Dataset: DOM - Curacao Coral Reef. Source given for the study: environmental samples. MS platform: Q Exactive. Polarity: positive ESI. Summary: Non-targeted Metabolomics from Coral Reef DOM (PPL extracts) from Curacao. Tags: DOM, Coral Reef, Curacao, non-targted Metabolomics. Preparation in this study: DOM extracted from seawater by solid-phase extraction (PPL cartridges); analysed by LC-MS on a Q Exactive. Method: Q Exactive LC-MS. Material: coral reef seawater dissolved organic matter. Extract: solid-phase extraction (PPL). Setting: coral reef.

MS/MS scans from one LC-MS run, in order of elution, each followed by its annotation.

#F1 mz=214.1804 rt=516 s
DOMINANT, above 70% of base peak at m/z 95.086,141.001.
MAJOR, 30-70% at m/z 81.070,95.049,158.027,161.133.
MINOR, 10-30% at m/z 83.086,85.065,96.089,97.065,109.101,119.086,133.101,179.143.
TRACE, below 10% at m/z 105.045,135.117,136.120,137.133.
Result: The ion is C12H24NO2+.

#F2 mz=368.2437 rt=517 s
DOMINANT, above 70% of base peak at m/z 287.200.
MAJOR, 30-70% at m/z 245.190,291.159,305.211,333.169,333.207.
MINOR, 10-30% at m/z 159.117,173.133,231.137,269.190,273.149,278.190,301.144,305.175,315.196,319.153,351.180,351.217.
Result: Ion C20H34NO5+, likely [M+NH4]+ of C20H30O5; structure open.

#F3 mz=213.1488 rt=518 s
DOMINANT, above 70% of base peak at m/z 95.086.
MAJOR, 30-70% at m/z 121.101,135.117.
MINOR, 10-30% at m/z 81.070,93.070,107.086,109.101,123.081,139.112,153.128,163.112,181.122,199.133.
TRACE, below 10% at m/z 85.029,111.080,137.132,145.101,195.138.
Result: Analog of Methyl jasmonate (CCC=CCC1C(=O)CCC1CC(=O)OC); mass difference -12.0000, -C. (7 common, 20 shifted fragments) That gives C12H20O3 ([M+H]+). The formula is firmer than the structure.

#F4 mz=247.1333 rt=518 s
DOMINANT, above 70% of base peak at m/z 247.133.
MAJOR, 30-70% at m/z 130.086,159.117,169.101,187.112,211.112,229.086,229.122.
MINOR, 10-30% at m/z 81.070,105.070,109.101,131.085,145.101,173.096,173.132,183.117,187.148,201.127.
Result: The ion is C15H19O3+.

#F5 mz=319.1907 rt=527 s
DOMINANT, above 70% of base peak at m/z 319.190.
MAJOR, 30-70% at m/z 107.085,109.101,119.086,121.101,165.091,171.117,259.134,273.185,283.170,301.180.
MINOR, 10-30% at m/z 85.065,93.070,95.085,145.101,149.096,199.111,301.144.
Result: The ion is C19H27O4+.

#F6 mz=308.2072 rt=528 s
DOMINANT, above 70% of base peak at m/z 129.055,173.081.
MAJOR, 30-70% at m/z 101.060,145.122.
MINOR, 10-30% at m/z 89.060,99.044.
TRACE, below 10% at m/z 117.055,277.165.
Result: Ion C14H30NO6+, likely [M+NH4]+ of C14H26O6; structure open.
Chance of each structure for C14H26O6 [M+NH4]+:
- CCCCOCCOCCOC(=O)CCCC(=O)OC (in silico): 0.14
- 6-[2-(2-butoxyethoxy)ethoxy]-6-oxohexanoic acid, CCCCOCCOCCOC(=O)CCCCC(=O)O: 0.05
- none of these: 0.81

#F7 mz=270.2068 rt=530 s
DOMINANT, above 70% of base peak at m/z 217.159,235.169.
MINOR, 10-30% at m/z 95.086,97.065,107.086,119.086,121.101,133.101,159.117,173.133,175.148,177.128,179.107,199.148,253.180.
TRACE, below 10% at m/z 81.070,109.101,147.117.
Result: Ion C15H28NO3+, likely [M+NH4]+ of C15H24O3; structure open.

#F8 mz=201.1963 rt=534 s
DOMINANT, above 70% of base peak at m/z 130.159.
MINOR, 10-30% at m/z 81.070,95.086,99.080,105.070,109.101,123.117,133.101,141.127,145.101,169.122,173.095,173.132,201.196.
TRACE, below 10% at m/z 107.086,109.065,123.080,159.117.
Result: Ion C11H25N2O+, likely [M+H]+ of C11H24N2O; structure open.

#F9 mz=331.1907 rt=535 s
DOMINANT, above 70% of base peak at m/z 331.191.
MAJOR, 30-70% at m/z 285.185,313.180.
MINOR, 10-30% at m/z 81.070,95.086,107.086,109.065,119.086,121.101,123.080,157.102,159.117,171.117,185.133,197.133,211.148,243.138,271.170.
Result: Assigned ions: 313.180 C20H25O3+, 285.185 C19H25O2+, 271.170 C18H23O2+, 107.086 C8H11+. The ion is C20H27O4+.

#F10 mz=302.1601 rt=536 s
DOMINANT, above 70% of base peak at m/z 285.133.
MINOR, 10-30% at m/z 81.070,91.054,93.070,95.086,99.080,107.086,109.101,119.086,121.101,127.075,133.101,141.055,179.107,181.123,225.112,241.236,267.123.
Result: Fragments: 285.133 C14H21O6+, 179.107 C11H15O2+, 107.086 C8H11+, 99.080 C6H11O+. The ion is C14H24NO6+.

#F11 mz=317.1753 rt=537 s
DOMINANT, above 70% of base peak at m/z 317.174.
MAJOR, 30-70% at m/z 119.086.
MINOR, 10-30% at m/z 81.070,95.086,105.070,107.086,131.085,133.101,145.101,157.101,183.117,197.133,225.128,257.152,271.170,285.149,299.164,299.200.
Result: Main product ions: 299.164 C19H23O3+, 119.086 C9H11+, 95.086 C7H11+. The ion is C19H25O4+.

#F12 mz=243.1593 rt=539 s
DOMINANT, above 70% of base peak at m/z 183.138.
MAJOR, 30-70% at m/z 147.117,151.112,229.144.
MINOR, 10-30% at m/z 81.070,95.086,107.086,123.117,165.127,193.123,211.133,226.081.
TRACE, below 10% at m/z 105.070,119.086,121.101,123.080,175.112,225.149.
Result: The ion is C13H23O4+.

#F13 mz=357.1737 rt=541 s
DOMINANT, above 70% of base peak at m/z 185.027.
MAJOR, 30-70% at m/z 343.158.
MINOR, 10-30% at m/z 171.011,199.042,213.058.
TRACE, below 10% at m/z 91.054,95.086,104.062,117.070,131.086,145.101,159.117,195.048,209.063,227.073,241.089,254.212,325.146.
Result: Ion C18H29O5S+, likely [M+H]+ of C18H28O5S; structure open.

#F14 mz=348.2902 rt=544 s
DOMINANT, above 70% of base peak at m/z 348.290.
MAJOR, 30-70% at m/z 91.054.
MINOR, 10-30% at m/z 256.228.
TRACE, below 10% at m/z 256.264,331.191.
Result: Fragments: 256.264 C16H34NO+, 256.228 C15H30NO2+, 91.054 C7H7+. The ion is C22H38NO2+.

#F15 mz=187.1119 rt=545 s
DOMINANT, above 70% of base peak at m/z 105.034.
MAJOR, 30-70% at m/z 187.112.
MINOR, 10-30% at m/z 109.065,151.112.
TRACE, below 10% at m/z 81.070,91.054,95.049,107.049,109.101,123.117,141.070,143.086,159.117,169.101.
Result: The ion is C13H15O+.

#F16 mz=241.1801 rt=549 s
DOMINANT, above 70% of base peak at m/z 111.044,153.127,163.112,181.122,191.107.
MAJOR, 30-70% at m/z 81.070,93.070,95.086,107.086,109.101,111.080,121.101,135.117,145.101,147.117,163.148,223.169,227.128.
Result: Fragments: 181.122 C11H17O2+, 163.112 C11H15O+, 111.044 C6H7O2+. The ion is C14H25O3+.

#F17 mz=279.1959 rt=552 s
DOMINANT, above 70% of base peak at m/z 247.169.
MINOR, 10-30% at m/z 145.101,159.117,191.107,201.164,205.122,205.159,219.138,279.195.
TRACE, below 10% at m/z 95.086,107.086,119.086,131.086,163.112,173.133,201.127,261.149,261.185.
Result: The ion is C17H27O3+.

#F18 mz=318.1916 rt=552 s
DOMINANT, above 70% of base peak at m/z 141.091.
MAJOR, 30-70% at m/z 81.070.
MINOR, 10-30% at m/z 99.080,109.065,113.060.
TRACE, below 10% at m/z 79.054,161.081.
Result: Ion C15H28NO6+, likely [M+NH4]+ of C15H24O6; structure open.

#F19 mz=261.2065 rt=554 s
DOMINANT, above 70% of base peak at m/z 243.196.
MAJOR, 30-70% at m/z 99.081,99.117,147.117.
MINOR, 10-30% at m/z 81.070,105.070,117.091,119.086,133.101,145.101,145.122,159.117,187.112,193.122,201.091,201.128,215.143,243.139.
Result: Assigned ions: 243.196 C14H27O3+, 147.117 C11H15+, 99.117 C7H15+, 99.081 C6H11O+. Ion C14H29O4+, likely [M+H]+ of C14H28O4; structure open.

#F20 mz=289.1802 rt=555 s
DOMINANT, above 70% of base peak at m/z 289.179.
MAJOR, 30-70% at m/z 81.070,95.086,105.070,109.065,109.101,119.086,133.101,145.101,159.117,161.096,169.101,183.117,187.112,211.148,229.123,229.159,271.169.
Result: The ion is C18H25O3+.

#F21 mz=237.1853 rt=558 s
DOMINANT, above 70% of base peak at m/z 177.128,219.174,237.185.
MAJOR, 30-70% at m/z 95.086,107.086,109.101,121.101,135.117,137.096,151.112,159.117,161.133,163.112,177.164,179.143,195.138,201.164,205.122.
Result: The ion is C15H25O2+.

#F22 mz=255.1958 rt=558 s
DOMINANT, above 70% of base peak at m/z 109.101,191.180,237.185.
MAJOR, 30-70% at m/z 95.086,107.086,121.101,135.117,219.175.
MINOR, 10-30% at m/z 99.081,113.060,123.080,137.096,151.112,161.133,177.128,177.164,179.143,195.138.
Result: The ion is C15H27O3+.

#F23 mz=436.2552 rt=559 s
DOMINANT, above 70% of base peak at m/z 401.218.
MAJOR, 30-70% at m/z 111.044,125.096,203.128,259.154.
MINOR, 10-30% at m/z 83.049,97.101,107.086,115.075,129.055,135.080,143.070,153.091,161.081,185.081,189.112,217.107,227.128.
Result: Ion C20H38NO9+, likely [M+NH4]+ of C20H34O9; structure open.

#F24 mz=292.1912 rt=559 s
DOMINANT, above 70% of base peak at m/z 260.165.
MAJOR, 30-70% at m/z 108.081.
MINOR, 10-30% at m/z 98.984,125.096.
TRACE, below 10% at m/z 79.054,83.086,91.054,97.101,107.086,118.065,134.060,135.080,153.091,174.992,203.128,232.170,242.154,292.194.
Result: Ion C17H26NO3+, likely [M+H]+ of C17H25NO3; structure open.
Chance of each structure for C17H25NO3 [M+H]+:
- Cc1ccc(NC(=O)CCCCCCCCC(=O)O)cc1 (in silico): 0.21
- none of these: 0.79

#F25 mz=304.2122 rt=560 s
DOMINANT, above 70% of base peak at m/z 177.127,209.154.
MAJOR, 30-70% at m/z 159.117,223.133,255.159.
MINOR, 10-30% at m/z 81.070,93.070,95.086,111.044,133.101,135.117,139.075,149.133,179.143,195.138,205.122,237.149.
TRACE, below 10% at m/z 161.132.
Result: The ion is C15H30NO5+.

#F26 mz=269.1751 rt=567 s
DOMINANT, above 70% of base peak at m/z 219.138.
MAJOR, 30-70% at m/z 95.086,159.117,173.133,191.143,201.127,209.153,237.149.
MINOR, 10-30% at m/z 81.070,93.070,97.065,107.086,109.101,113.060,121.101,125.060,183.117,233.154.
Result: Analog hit: a known compound | CC(C(=O)O)=C1CCC2(C)CCC(=O)C(C)C2C1=O | [M+H]+ | delta +4.0313 | +H4. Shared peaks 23, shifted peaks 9. So [M+H]+ of C15H24O4. Treat the relationship as a lead only.

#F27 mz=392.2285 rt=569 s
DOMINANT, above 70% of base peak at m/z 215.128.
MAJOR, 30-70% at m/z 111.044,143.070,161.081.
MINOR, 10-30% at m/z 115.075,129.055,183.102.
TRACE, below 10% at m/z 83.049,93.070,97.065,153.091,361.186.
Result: Ion C18H34NO8+, likely [M+NH4]+ of C18H30O8; structure open.
Chance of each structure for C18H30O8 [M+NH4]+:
- COC(=O)CCCCC(=O)OCCCCOC(=O)CCCCC(=O)OC: 0.31
- none of these: 0.69

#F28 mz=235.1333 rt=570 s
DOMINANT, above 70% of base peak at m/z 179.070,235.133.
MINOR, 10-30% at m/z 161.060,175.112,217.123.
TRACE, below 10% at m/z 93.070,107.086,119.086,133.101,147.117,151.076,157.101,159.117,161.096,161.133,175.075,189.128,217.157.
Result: Ion C14H19O3+, likely [M+H]+ of C14H18O3; structure open.

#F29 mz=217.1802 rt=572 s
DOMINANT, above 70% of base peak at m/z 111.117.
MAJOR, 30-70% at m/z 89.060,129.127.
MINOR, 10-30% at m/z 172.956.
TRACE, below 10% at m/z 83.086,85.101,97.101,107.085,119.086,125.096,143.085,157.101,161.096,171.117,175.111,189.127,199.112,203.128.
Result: Ion C12H25O3+, likely [M+H]+ of C12H24O3; structure open.
